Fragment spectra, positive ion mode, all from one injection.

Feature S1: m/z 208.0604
mz:180.0655 int:100 "C9H10NO3+ (loss of CO)" / mz:178.0498 int:55 "C9H8NO3+ (loss of CH2O)" / mz:208.0603 int:52 "C10H10NO4+ (precursor)" / mz:193.0370 int:31 "C9H7NO4+•" / mz:137.0471 int:29 "C7H7NO2+•" / mz:165.0421 int:19 "C8H7NO3+•" / mz:163.0264 int:14 "C8H5NO3+•" / mz:183.0527 int:13 "C8H9NO4+•" / mz:181.0692 int:11 / mz:168.0291 int:11 "C7H6NO4+ (loss of C3H4)"
Annotation?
Composition C10H10NO4+; not identified further. (p = 1.00). It comes off at 1.8 min.

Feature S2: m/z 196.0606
mz:178.0498 int:100 "C9H8NO3+ (loss of H2O)" / mz:150.0550 int:75 "C8H8NO2+ (loss of CH2O2)" / mz:196.0606 int:50 "C9H10NO4+ (precursor)" / mz:153.0546 int:15 "C8H9O3+ (loss of HNCO)" / mz:179.0534 int:13 / mz:137.0472 int:10 "C7H7NO2+•" / mz:151.0585 int:8 / mz:125.0599 int:7 "C7H9O2+ (loss of C2HNO2)" / mz:181.0369 int:6 / mz:122.0603 int:5 "C7H8NO+ (loss of C2H2O3)"
Identity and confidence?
Composition C9H10NO4+; not identified further. (p = 1.00). It comes off at 1.9 min.

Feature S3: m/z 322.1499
mz:304.1389 int:100 "C13H22NO7+ (loss of H2O)" / mz:258.1335 int:89 "C12H20NO5+ (loss of CH2O2 + H2O)" / mz:120.0810 int:51 "C8H10N+" / mz:286.1285 int:38 "C13H20NO6+ (loss of 2 H2O)" / mz:166.0887 int:36 / mz:86.0970 int:33 "C5H12N+" / mz:276.1444 int:18 "C12H22NO6+ (loss of CH2O2)" / mz:240.1232 int:17 "C12H18NO4+ (loss of CH6O4)" / mz:259.1367 int:15 / mz:305.1424 int:14
What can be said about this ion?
Ion C13H24NO8+, likely [M+H]+ of C13H23NO8; structure open. Likely class: Carboxylic acids and derivatives. (p = 0.99). It comes off at 0.6 min.

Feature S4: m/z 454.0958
mz:213.0370 int:100 "C7H10NaO6+" / mz:259.0424 int:32 "C8H12NaO8+" / mz:191.0553 int:28 "C7H11O6+" / mz:169.0471 int:27 "C6H10NaO4+" / mz:231.0475 int:27 "C7H12NaO7+" / mz:454.0954 int:24 "C17H21NNaO12+ (precursor)" / mz:214.0405 int:10 / mz:246.0372 int:9 "C10H9NNaO5+" / mz:437.0931 int:5 / mz:218.0425 int:3
Best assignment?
Ion C17H21NNaO12+, likely [M+Na]+ of C17H21NO12; structure open. This ion alone may not settle the call. (p = 0.90). It comes off at 2.2 min.

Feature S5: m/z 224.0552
mz:224.0553 int:100 "C10H10NO5+ (precursor)" / mz:196.0604 int:85 "C9H10NO4+ (loss of CO)" / mz:179.0577 int:36 "C9H9NO3+•" / mz:137.0472 int:34 "C7H7NO2+•" / mz:208.0603 int:22 / mz:166.0135 int:17 "C7H4NO4+ (loss of C3H6O)" / mz:181.0368 int:15 "C8H7NO4+•" / mz:180.0648 int:14 / mz:164.0342 int:10 "C8H6NO3+ (loss of C2H4O2)" / mz:180.0292 int:10 "C8H6NO4+ (loss of C2H4O)"
What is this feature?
Composition C10H10NO5+; not identified further. (p = 1.00). It comes off at 1.1 min.

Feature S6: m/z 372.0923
mz:164.0342 int:100 "C8H6NO3+" / mz:166.0500 int:44 "C8H8NO3+" / mz:194.0449 int:44 "C9H8NO4+" / mz:182.0449 int:19 "C8H8NO4+" / mz:136.0394 int:18 "C7H6NO2+" / mz:165.0379 int:10 / mz:163.0390 int:6 "C9H7O3+" / mz:212.0555 int:5 "C9H10NO5+" / mz:109.0289 int:5 "C6H5O2+" / mz:147.0441 int:5 "C9H7O2+"
Annotation?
Best ion formula, uncertain: C15H18NO10+. (p = 0.51). It comes off at 1.6 min.

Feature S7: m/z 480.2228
mz:209.0808 int:100 "C11H13O4+" / mz:149.0598 int:41 "C9H9O2+" / mz:177.0546 int:35 "C10H9O3+" / mz:181.0859 int:29 "C10H13O3+" / mz:210.0845 int:16 / mz:121.0650 int:14 "C8H9O+" / mz:153.0910 int:13 "C9H13O2+" / mz:93.0340 int:11 "C6H5O+" / mz:106.0417 int:8 / mz:125.0599 int:7 "C7H9O2+"
What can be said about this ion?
Ion C24H34NO9+, likely [M+NH4]+ of C24H30O9; structure open. (p = 0.96). It comes off at 2.4 min.

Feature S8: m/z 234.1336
mz:217.1070 int:100 "C10H17O5+ (loss of NH3)" / mz:173.0809 int:50 "C8H13O4+ (loss of C2H7NO)" / mz:155.0702 int:35 "C8H11O3+ (loss of C2H9NO2)" / mz:111.0444 int:22 "C6H7O2+" / mz:218.1103 int:13 / mz:129.0547 int:8 "C6H9O3+" / mz:199.0965 int:7 "C10H15O4+ (loss of H2O + NH3)" / mz:174.0843 int:5 / mz:89.0602 int:4 "C4H9O2+" / mz:156.0737 int:4
Identity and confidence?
Composition C10H20NO5+; not identified further. (p = 1.00). It comes off at 2.4 min.

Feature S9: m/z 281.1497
mz:281.1495 int:100 "C14H21N2O4+ (precursor)" / mz:235.1441 int:23 "C13H19N2O2+ (loss of CH2O2)" / mz:134.0601 int:7 "C8H8NO+" / mz:236.1474 int:4 / mz:176.0706 int:3 "C10H10NO2+" / mz:107.0495 int:2 "C7H7O+" / mz:133.0650 int:1 "C9H9O+" / mz:135.0635 int:1 / mz:148.0758 int:1 / mz:118.0868 int:1
Identity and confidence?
Best ion formula, uncertain: C14H21N2O4+. Likely class: Carboxylic acids and derivatives. (p = 0.90). It comes off at 0.7 min.
Structure candidates for C14H20N2O4 [M+H]+, most likely first: CCC(C)C(N=Cc1c(CO)cnc(C)c1O)C(=O)O (0.17); Val-Tyr, CC(C)C(N)C(=O)NC(Cc1ccc(O)cc1)C(=O)O (0.03); something else (0.80)

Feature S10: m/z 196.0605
mz:196.0605 int:100 "C9H10NO4+ (precursor)" / mz:178.0497 int:74 "C9H8NO3+ (loss of H2O)" / mz:150.0550 int:59 "C8H8NO2+ (loss of CH2O2)" / mz:153.0546 int:29 "C8H9O3+ (loss of HNCO)" / mz:140.0706 int:25 "C7H10NO2+ (loss of C2O2)" / mz:137.0472 int:23 "C7H7NO2+•" / mz:125.0600 int:16 "C7H9O2+ (loss of C2HNO2)" / mz:151.0390 int:16 "C8H7O3+ (loss of CH3NO)" / mz:181.0368 int:12 "C8H7NO4+•" / mz:179.0559 int:11
Identity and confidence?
Composition C9H10NO4+; not identified further. (p = 1.00). It comes off at 1.5 min.

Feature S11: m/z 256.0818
mz:196.0604 int:100 "C9H10NO4+ (loss of C2H4O2)" / mz:181.0369 int:34 "C8H7NO4+•" / mz:137.0471 int:30 "C7H7NO2+•" / mz:153.0566 int:18 / mz:197.0638 int:13 / mz:125.0614 int:7 / mz:166.0135 int:5 "C7H4NO4+ (loss of C4H10O2)" / mz:110.0378 int:4 / mz:225.0631 int:4 / mz:152.0705 int:4
What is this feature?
Ion C11H14NO6+, likely [M+H]+ of C11H13NO6; structure open. (p = 0.98). It comes off at 2.4 min.

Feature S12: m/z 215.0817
mz:169.0760 int:100 "C11H9N2+ (loss of CH2O2)" / mz:215.0814 int:91 "C12H11N2O2+ (precursor)" / mz:170.0795 int:14 / mz:155.0701 int:7 / mz:140.0706 int:4 / mz:173.0809 int:4 / mz:111.0443 int:4 / mz:197.0719 int:3
What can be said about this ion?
Ion C12H11N2O2+, likely [M+H]+ of C12H10N2O2; structure open. (p = 0.92). It comes off at 1.8 min.
Structure candidates for C12H10N2O2 [M+H]+, most likely first: 2,9-dihydro-1H-pyrido[3,4-b]indole-3-carboxylic acid, O=C(O)C1=Cc2c([nH]c3ccccc23)CN1 (0.30); 4,9-dihydro-3H-pyrido[3,4-b]indole-1-carboxylic acid, O=C(O)C1=NCCc2c1[nH]c1ccccc21 (in silico) (0.05); something else (0.65)

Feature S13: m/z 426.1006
mz:185.0421 int:100 "C6H10NaO5+" / mz:231.0475 int:45 "C7H12NaO7+" / mz:426.1005 int:31 "C16H21NNaO11+ (precursor)" / mz:191.0553 int:26 "C7H11O6+" / mz:203.0525 int:22 "C6H12NaO6+" / mz:186.0455 int:9 / mz:169.0471 int:6 "C6H10NaO4+" / mz:246.0371 int:6 "C10H9NNaO5+" / mz:218.0426 int:5 "C9H9NNaO4+" / mz:409.0976 int:4
What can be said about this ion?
Ion C16H21NNaO11+, likely [M+Na]+ of C16H21NO11; structure open. Likely class: Organooxygen compounds. (p = 0.96). It comes off at 2.0 min.
Structure candidates for C16H21NO11 [M+Na]+, most likely first: COc1ccc2c(c1OC)OC(OC1OC(CO)C(O)C(O)C1O)C(=O)N2O (0.46); COc1ccc2c(c1)OC(O)(C1(O)C(O)OC(CO)C(O)C1O)C(=O)N2OC (0.05); COc1cc2c(cc1OC)N(O)C(=O)C(OC1OC(CO)C(O)C(O)C1O)O2 (in silico) (0.04); COc1c(CO)ccc2c1OC(OC1OC(CO)C(O)C(O)C1O)C(=O)N2O (0.04); something else (0.41)

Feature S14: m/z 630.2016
mz:97.0289 int:100 "C5H5O2+" / mz:265.0706 int:38 "C13H13O6+" / mz:247.0601 int:23 "C13H11O5+" / mz:151.0390 int:23 "C8H7O3+" / mz:181.0495 int:12 "C9H9O4+" / mz:266.0746 int:7 / mz:98.0322 int:6 / mz:283.0815 int:4 "C13H15O7+" / mz:248.0638 int:3 / mz:219.0692 int:2
Which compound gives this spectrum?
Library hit: COc1cc(C(=O)OCC2(O)COC(OC3C(Oc4ccc(C(=O)O)cc4OC)OC(CO)C(O)C3O)C2O)ccc1O; C27H32O16; [M+NH4]+. No standard was run, so an isomer is possible. Belongs to Phenylpropanoids and polyketides / Tannins. It comes off at 2.2 min.

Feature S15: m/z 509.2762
mz:509.2758 int:100 "C28H37N4O5+ (precursor)" / mz:129.1388 int:59 "C7H17N2+" / mz:112.1124 int:47 "C7H14N+" / mz:364.1176 int:41 / mz:435.1914 int:21 "C25H27N2O5+ (loss of C3H10N2)" / mz:365.1210 int:11 / mz:307.0599 int:10 / mz:492.2491 int:10 "C28H34N3O5+ (loss of NH3)" / mz:84.0814 int:8 "C5H10N+" / mz:436.1946 int:7
What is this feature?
Ion C28H37N4O5+, likely [M+H]+ of C28H36N4O5; structure open. (p = 0.97). It comes off at 1.5 min.

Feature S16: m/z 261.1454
mz:86.0970 int:100 "C5H12N+" / mz:132.1021 int:86 "C6H14NO2+" / mz:84.0450 int:37 "C4H6NO+" / mz:198.1156 int:21 / mz:261.1485 int:19 / mz:188.0735 int:18 / mz:244.1182 int:16 "C11H18NO5+ (loss of NH3)" / mz:130.0499 int:13 "C5H8NO3+" / mz:170.0603 int:13 / mz:155.0725 int:11
Annotation?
gamma-Glutamylleucine, C11H20N2O5, [M+H]+, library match (level 2). SMILES CC(C)CC(NC(=O)CCC(N)C(=O)O)C(=O)O Isomers are not excluded. (Organic acids and derivatives > Carboxylic acids and derivatives). It comes off at 1.2 min.

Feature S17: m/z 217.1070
mz:155.0702 int:100 "C8H11O3+ (loss of C2H6O2)" / mz:173.0809 int:95 "C8H13O4+ (loss of C2H4O)" / mz:217.1070 int:76 "C10H17O5+ (precursor)" / mz:111.0444 int:62 "C6H7O2+" / mz:129.0547 int:24 "C6H9O3+ (loss of C4H8O2)" / mz:83.0497 int:15 "C5H7O+" / mz:101.0601 int:15 "C5H9O2+" / mz:89.0602 int:12 "C4H9O2+" / mz:199.0965 int:11 "C10H15O4+ (loss of H2O)" / mz:156.0736 int:11
What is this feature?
Composition C10H17O5+; not identified further. (p = 0.99). It comes off at 2.2 min.

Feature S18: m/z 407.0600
mz:199.0366 int:100 "C10H8NaO3+" / mz:177.0547 int:98 "C10H9O3+" / mz:145.0285 int:38 "C9H5O2+" / mz:231.0112 int:26 "C6H8NaO8+" / mz:200.0401 int:14 / mz:178.0588 int:12 / mz:117.0337 int:5 "C8H5O+" / mz:146.0318 int:5 / mz:407.0570 int:3 "C16H16NaO11+ (precursor)"
Identity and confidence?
Ion C16H16NaO11+, likely [M+Na]+ of C16H16O11; structure open. (p = 0.99). It comes off at 2.1 min.
Structure candidates for C16H16O11 [M+Na]+, most likely first: 2-Feruloylhydroxycitric acid, COc1cc(C=CC(=O)OC(C(=O)O)C(O)(CC(=O)O)C(=O)O)ccc1O (0.45); something else (0.55)

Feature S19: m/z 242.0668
mz:224.0554 int:100 "C10H10NO5+ (loss of H2O)" / mz:196.0605 int:87 "C9H10NO4+ (loss of CH2O2)" / mz:181.0369 int:41 "C8H7NO4+•" / mz:137.0473 int:38 "C7H7NO2+•" / mz:153.0566 int:20 / mz:179.0577 int:15 "C9H9NO3+•" / mz:225.0591 int:15 / mz:166.0136 int:14 "C7H4NO4+ (loss of C3H8O2)" / mz:197.0639 int:11 / mz:125.0600 int:10 "C7H9O2+"
What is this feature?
Composition C10H12NO6+; not identified further. (p = 1.00). It comes off at 1.2 min.

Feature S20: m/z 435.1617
mz:196.0605 int:100 "C9H10NO4+" / mz:224.0554 int:21 "C10H10NO5+" / mz:181.0369 int:16 "C8H7NO4+•" / mz:197.0639 int:12 / mz:225.0619 int:9 "C7H13O8+" / mz:153.0546 int:9 "C8H9O3+" / mz:137.0472 int:7 / mz:256.0815 int:5 "C11H14NO6+" / mz:164.0343 int:3 / mz:238.0707 int:2
What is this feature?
Ion C17H27N2O11+, likely [M+NH4]+ of C17H23NO11; structure open. (p = 0.95). It comes off at 2.4 min.
Structure candidates for C17H23NO11 [M+NH4]+, most likely first: HDM2BOA-glucoside, COc1ccc2c(c1OC)OC(OC1OC(CO)C(O)C(O)C1O)C(=O)N2OC (0.48); something else (0.52)

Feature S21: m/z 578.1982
mz:188.0706 int:100 / mz:205.0972 int:31 "C11H13N2O2+" / mz:146.0601 int:20 "C9H8NO+" / mz:189.0740 int:15 / mz:206.1006 int:4 / mz:144.0829 int:3 / mz:159.0915 int:2 / mz:147.0634 int:2
Identity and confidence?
Level 4: C28H28FN7O4S | [M+H]+. It comes off at 1.2 min.

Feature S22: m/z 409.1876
mz:188.0706 int:100 "C11H10NO2+" / mz:205.0971 int:27 "C11H13N2O2+" / mz:146.0601 int:21 "C9H8NO+" / mz:189.0740 int:15 / mz:206.1008 int:5 / mz:144.0806 int:4 / mz:159.0917 int:3 / mz:147.0639 int:3 / mz:248.0527 int:2 / mz:118.0655 int:2
Best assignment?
Composition C22H25N4O4+; not identified further. Likely class: Indoles and derivatives. (p = 0.99). It comes off at 1.1 min.
Structure candidates for C11H12N2O2 [2M+H]+, most likely first: Tryptophan, NC(Cc1c[nH]c2ccccc12)C(=O)O (0.30); something else (0.70)

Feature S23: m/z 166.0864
mz:120.0810 int:100 "C8H10N+ (loss of CH2O2)" / mz:84.9603 int:11 / mz:121.0844 int:10 / mz:103.0545 int:3 "C8H7+ (loss of CH5NO2)" / mz:166.0863 int:3 "C9H12NO2+ (precursor)" / mz:110.0604 int:3 / mz:102.9706 int:3 / mz:131.0493 int:3 "C9H7O+ (loss of H2O + NH3)" / mz:95.0496 int:3 / mz:123.0442 int:2
What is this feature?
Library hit: Phenylalanine; C9H11NO2; [M+H]+; NC(Cc1ccccc1)C(=O)O. Class: Organic acids and derivatives / Carboxylic acids and derivatives. It comes off at 0.8 min.

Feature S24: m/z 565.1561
mz:379.0812 int:100 / mz:325.0706 int:69 "C18H13O6+" / mz:409.0917 int:66 / mz:427.1023 int:64 "C22H19O9+" / mz:391.0811 int:53 / mz:295.0596 int:48 / mz:349.0705 int:46 / mz:337.0705 int:44 "C19H13O6+" / mz:397.0916 int:43 "C21H17O8+" / mz:511.1231 int:40 "C26H23O11+ (loss of 3 H2O)"
Which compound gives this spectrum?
C26H28O14, seen as [M+H]+. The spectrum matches Isoschaftoside, O=c1cc(-c2ccc(O)cc2)oc2c(C3OC(CO)C(O)C(O)C3O)c(O)c(C3OCC(O)C(O)C3O)c(O)c12 (MSI level 2). Belongs to Phenylpropanoids and polyketides / Flavonoids. It comes off at 2.3 min.

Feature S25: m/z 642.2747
mz:209.0809 int:100 "C11H13O4+" / mz:181.0859 int:55 "C10H13O3+" / mz:149.0598 int:39 "C9H9O2+" / mz:210.0884 int:14 "C11H14O4+•" / mz:85.0290 int:10 "C4H5O2+" / mz:177.0547 int:9 "C10H9O3+" / mz:121.0650 int:9 "C8H9O+" / mz:182.0928 int:7 / mz:193.0858 int:6 "C11H13O3+" / mz:97.0290 int:6 "C5H5O2+"
Identity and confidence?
Ion C30H44NO14+, likely [M+NH4]+ of C30H40O14; structure open. (p = 0.99). It comes off at 2.2 min.

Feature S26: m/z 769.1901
mz:396.0901 int:100 "C15H19NNaO10+" / mz:185.0421 int:96 "C6H10NaO5+" / mz:231.0475 int:60 / mz:397.0938 int:21 / mz:203.0528 int:16 "C6H12NaO6+" / mz:186.0456 int:8 / mz:232.0508 int:5 / mz:216.0268 int:5 "C9H7NNaO4+" / mz:379.0854 int:5 / mz:296.0620 int:4
Best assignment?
Composition C30H38N2NaO20+; not identified further. (p = 0.97). It comes off at 2.0 min.

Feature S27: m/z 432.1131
mz:163.0390 int:100 "C9H7O3+" / mz:224.0553 int:86 "C10H10NO5+" / mz:155.0703 int:41 "C8H11O3+" / mz:196.0604 int:26 "C9H10NO4+" / mz:225.0586 int:11 / mz:164.0429 int:11 / mz:166.0498 int:10 "C8H8NO3+" / mz:173.0811 int:8 "C8H13O4+" / mz:181.0390 int:7 / mz:111.0447 int:6 "C6H7O2+"
Identity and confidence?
Ion C17H22NO12+, likely [M+H]+ of C17H21NO12; structure open. Likely class: Organooxygen compounds. (p = 0.91). It comes off at 2.4 min.

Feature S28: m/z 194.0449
mz:166.0499 int:100 "C8H8NO3+ (loss of CO)" / mz:194.0448 int:98 "C9H8NO4+ (precursor)" / mz:110.0604 int:55 "C6H8NO+ (loss of C3O3)" / mz:178.0497 int:29 / mz:95.0496 int:23 "C6H7O+ (loss of C3HNO3)" / mz:150.0551 int:22 "C8H8NO2+ (loss of CO2)" / mz:153.0546 int:15 / mz:149.0473 int:14 "C8H7NO2+•" / mz:177.0547 int:11 / mz:122.0603 int:10 "C7H8NO+ (loss of C2O3)"
Annotation?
Composition C9H8NO4+; not identified further. (p = 1.00). It comes off at 1.7 min.

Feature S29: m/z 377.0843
mz:377.0841 int:100 "C16H18NaO9+ (precursor)" / mz:215.0525 int:11 "C7H12NaO6+" / mz:359.0735 int:5 "C16H16NaO8+ (loss of H2O)" / mz:185.0209 int:4 "C9H6NaO3+" / mz:163.0390 int:4 "C9H7O3+" / mz:197.0420 int:3 "C7H10NaO5+" / mz:179.0315 int:2 "C7H8NaO4+" / mz:270.9767 int:1 / mz:360.0841 int:1 / mz:231.0112 int:1
Identity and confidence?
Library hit: Chlorogenic Acid; C16H18O9; [M+Na]+; O=C(C=Cc1ccc(O)c(O)c1)OC1CC(O)(C(=O)O)CC(O)C1O. Ambiguous: Cryptochlorogenic acid (O=C(C=Cc1ccc(O)c(O)c1)OC1C(O)CC(O)(C(=O)O)CC1O) fits too. Class: Organic oxygen compounds > Organooxygen compounds. It comes off at 1.8 min.

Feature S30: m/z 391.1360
mz:194.0448 int:100 "C9H8NO4+" / mz:166.0499 int:96 "C8H8NO3+" / mz:149.0233 int:36 "C8H5O3+" / mz:212.0553 int:25 "C9H10NO5+" / mz:195.0483 int:12 / mz:167.0533 int:10 / mz:110.0603 int:6 "C6H8NO+" / mz:85.0290 int:5 "C4H5O2+" / mz:138.0549 int:5 "C7H8NO2+" / mz:123.0443 int:4 "C7H7O2+"
Which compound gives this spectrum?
DIMBOA + O-Hex, COc1ccc2c(c1)OC(OC1OC(CO)C(O)C(O)C1O)C(=O)N2O or a close isomer (C15H19NO10, [M+NH4]+). Likely class: Organooxygen compounds. (p = 0.90). It comes off at 2.0 min.
Structure candidates for C15H19NO10 [M+NH4]+, most likely first: DIMBOA + O-Hex, COc1ccc2c(c1)OC(OC1OC(CO)C(O)C(O)C1O)C(=O)N2O (0.90); something else (0.10)

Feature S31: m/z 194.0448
mz:194.0448 int:100 "C9H8NO4+ (precursor)" / mz:166.0499 int:91 "C8H8NO3+ (loss of CO)" / mz:110.0603 int:58 "C6H8NO+ (loss of C3O3)" / mz:178.0497 int:34 / mz:150.0550 int:23 "C8H8NO2+ (loss of CO2)" / mz:95.0496 int:22 "C6H7O+ (loss of C3HNO3)" / mz:149.0472 int:16 "C8H7NO2+•" / mz:177.0547 int:11 / mz:122.0602 int:10 "C7H8NO+ (loss of C2O3)" / mz:167.0534 int:10
Which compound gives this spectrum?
Composition C9H8NO4+; not identified further. (p = 1.00). It comes off at 2.3 min.

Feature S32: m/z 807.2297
mz:224.0553 int:100 "C10H10NO5+" / mz:196.0604 int:62 "C9H10NO4+" / mz:242.0657 int:27 "C10H12NO6+" / mz:225.0590 int:15 / mz:181.0369 int:13 "C8H7NO4+•" / mz:197.0639 int:7 / mz:153.0544 int:5 "C8H9O3+" / mz:137.0472 int:5 / mz:243.0687 int:3 / mz:168.0655 int:2
Which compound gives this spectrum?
Composition C32H43N2O22+; not identified further. Likely class: Organooxygen compounds. (p = 0.93). It comes off at 2.1 min.
Structure candidates for C16H21NO11 [2M+H]+, most likely first: COc1ccc2c(c1OC)OC(OC1OC(CO)C(O)C(O)C1O)C(=O)N2O (0.30); something else (0.70)

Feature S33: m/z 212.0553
mz:166.0498 int:100 "C8H8NO3+ (loss of CH2O2)" / mz:194.0447 int:71 "C9H8NO4+ (loss of H2O)" / mz:110.0603 int:33 "C6H8NO+" / mz:95.0496 int:18 "C6H7O+" / mz:138.0549 int:14 "C7H8NO2+ (loss of C2H2O3)" / mz:123.0442 int:12 "C7H7O2+ (loss of C2H3NO3)" / mz:122.0602 int:11 "C7H8NO+ (loss of C2H2O4)" / mz:167.0533 int:11 / mz:195.0482 int:9 / mz:151.0264 int:7
What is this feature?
Composition C9H10NO5+; not identified further. Likely class: Benzoxazines. (p = 1.00). It comes off at 2.1 min.

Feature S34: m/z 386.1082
mz:178.0499 int:100 "C9H8NO3+" / mz:150.0550 int:20 "C8H8NO2+" / mz:166.0499 int:18 "C8H8NO3+" / mz:179.0533 int:12 / mz:196.0604 int:9 "C9H10NO4+" / mz:109.0288 int:4 / mz:127.0391 int:3 / mz:81.0341 int:2
Annotation?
Ion C16H20NO10+, likely [M+H]+ of C16H19NO10; structure open. (p = 0.98). It comes off at 2.4 min.

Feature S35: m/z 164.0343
mz:136.0394 int:100 "C7H6NO2+ (loss of CO)" / mz:164.0341 int:23 "C8H6NO3+ (precursor)" / mz:120.0810 int:22 / mz:137.0429 int:9 / mz:139.9821 int:7 / mz:147.0440 int:4 / mz:81.0341 int:4 / mz:108.0447 int:4 / mz:116.9665 int:3 / mz:109.0288 int:3
Best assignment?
Composition C8H6NO3+; not identified further. (p = 0.99). It comes off at 0.9 min.
Structure candidates for C8H5NO3 [M+H]+, most likely first: 6-hydroxy-1,3-benzoxazole-2-carbaldehyde, O=Cc1nc2ccc(O)cc2o1 (0.24); 5-hydroxy-1,3-benzoxazole-2-carbaldehyde, O=Cc1nc2cc(O)ccc2o1 (0.12); something else (0.64)

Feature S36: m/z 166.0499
mz:166.0499 int:100 "C8H8NO3+ (precursor)" / mz:123.0442 int:11 "C7H7O2+ (loss of HNCO)" / mz:95.0496 int:10 "C6H7O+ (loss of C2HNO2)" / mz:122.0602 int:9 "C7H8NO+ (loss of CO2)" / mz:110.0603 int:6 "C6H8NO+ (loss of C2O2)" / mz:84.9603 int:5 / mz:138.0549 int:3 "C7H8NO2+ (loss of CO)" / mz:151.0264 int:3 "C7H5NO3+•" / mz:147.0441 int:3 / mz:120.0809 int:3
What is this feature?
Composition C8H8NO3+; not identified further. Likely class: Benzoxazoles. May be an in-source fragment. (p = 1.00). It comes off at 1.8 min.

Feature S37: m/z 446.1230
mz:171.0111 int:100 "C7H7O3S+" / mz:197.0268 int:15 "C9H9O3S+" / mz:179.0162 int:14 "C9H7O2S+" / mz:317.0801 int:13 "C12H17N2O6S+" / mz:371.0908 int:10 "C15H19N2O7S+ (loss of C2H5NO2)" / mz:300.0538 int:9 "C12H14NO6S+" / mz:130.0500 int:9 "C5H8NO3+" / mz:172.0144 int:9 / mz:84.0450 int:5 "C4H6NO+" / mz:129.0661 int:5 "C5H9N2O2+"
What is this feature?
Ion C17H24N3O9S+, likely [M+H]+ of C17H23N3O9S; structure open. Likely class: Carboxylic acids and derivatives. (p = 1.00). It comes off at 1.6 min.
Structure candidates for C17H23N3O9S [M+H]+, most likely first: COc1cc(O)cc(SCC(NC(=O)CCC(N)C(=O)O)C(=O)NCC(=O)O)c1O (0.07); Cc1c(O)cc(O)c(O)c1SCC(NC(=O)CCC(N)C(=O)O)C(=O)NCC(=O)O (in silico) (0.04); Cc1cc(O)c(O)c(O)c1SCC(NC(=O)CCC(N)C(=O)O)C(=O)NCC(=O)O (in silico) (0.04); Cc1c(SCC(NC(=O)CCC(N)C(=O)O)C(=O)NCC(=O)O)cc(O)c(O)c1O (in silico) (0.03); something else (0.82)

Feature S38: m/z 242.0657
mz:224.0553 int:100 "C10H10NO5+ (loss of H2O)" / mz:196.0604 int:94 "C9H10NO4+ (loss of CH2O2)" / mz:181.0369 int:46 "C8H7NO4+•" / mz:137.0472 int:41 "C7H7NO2+•" / mz:153.0546 int:21 "C8H9O3+ (loss of C2H3NO3)" / mz:179.0576 int:20 "C9H9NO3+•" / mz:225.0592 int:16 / mz:166.0135 int:14 "C7H4NO4+ (loss of C3H8O2)" / mz:197.0638 int:12 / mz:125.0599 int:11 "C7H9O2+"
Annotation?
Ion C10H12NO6+, likely [M+H]+ of C10H11NO6; structure open. (p = 1.00). It comes off at 2.3 min.
Structure candidates for C10H11NO6 [M+H]+, most likely first: 2,4-Dihydroxy-7,8-dimethoxy-2H-1,4-benzoxazin-3(4H)-one, COc1ccc2c(c1OC)OC(O)C(=O)N2O (0.15); 2,4-Dihydroxy-6,7-dimethoxy-2H-1,4-benzoxazin-3(4H)-one, COc1cc2c(cc1OC)N(O)C(=O)C(O)O2 (0.08); COc1cc(CC(=O)O)c([N+](=O)[O-])cc1OC (0.04); something else (0.73)

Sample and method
Species: Zea mays
Mass spectrometer: Q-Exactive
Sample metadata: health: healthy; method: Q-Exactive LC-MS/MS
Data set: 3D-Maize I
